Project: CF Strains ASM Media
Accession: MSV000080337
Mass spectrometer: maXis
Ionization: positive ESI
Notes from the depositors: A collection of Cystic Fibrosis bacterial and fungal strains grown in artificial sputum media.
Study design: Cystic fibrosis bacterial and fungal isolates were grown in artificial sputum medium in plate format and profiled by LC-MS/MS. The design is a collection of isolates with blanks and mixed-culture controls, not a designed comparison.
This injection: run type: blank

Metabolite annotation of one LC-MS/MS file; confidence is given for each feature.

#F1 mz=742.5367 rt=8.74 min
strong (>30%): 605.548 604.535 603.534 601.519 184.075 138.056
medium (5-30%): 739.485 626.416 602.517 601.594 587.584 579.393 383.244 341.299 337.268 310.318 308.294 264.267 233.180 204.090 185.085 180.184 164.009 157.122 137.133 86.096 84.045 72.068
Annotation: Tentative composition C41H77NO8P+. Class: Glycerophospholipids. Confidence 0.81.
Fragment ions: 626.416 C34H61NO7P+; 605.548 C39H73O4+; 603.534 C39H71O4+; 602.517 C38H68NO4+; 601.519 C39H69O4+; 308.294 C20H38NO+; 264.267 C18H34N+; 157.122 C9H17O2+; 138.056 C7H8NO2+; 137.133 C10H17+; 86.096 C5H12N+; 84.045 C4H6NO+

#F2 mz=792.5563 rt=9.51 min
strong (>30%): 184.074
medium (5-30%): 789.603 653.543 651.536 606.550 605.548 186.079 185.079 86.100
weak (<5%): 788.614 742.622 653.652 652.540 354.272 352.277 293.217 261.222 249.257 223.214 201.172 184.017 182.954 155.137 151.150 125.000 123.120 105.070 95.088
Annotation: The ion is C45H79NO8P+. Class: Glycerophospholipids. Confidence 0.97.
Fragment ions: 651.536 C43H71O4+; 605.548 C39H73O4+

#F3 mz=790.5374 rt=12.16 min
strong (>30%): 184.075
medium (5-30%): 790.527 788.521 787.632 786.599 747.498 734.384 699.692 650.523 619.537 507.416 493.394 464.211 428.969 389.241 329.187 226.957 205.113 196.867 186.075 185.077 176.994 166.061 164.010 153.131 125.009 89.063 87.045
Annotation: Tentative composition C45H77NO8P+. Class: Glycerophospholipids. Confidence 0.78.
Fragment ions: 747.498 C43H72O8P+; 650.523 C39H73NO4P+; 186.075 C8H12NO4+; 176.994 C5H6O5P+; 164.010 C4H7NO4P+; 87.045 C4H7O2+

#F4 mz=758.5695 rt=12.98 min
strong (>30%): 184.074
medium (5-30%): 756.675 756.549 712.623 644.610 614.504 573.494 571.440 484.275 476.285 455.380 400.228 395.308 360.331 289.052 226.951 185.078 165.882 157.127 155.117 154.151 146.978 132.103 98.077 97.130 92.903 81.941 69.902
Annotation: [M+H]+ of PC 34:2, C42H80NO8P. Confidence 1.00.
Fragment ions: 132.103 C6H14NO2+

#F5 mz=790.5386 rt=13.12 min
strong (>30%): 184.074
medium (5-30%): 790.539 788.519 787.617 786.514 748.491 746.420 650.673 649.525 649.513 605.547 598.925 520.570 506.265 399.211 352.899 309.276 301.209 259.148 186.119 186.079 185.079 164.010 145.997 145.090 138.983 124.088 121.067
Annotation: Tentative composition C45H77NO8P+. Class: Glycerophospholipids. Confidence 0.77.
Fragment ions: 790.539 C45H77NO8P+ precursor; 748.491 C42H71NO8P+; 649.525 C43H69O4+; 506.265 C27H41NO6P+; 309.276 C20H37O2+; 184.074 C5H15NO4P+; 164.010 C4H7NO4P+
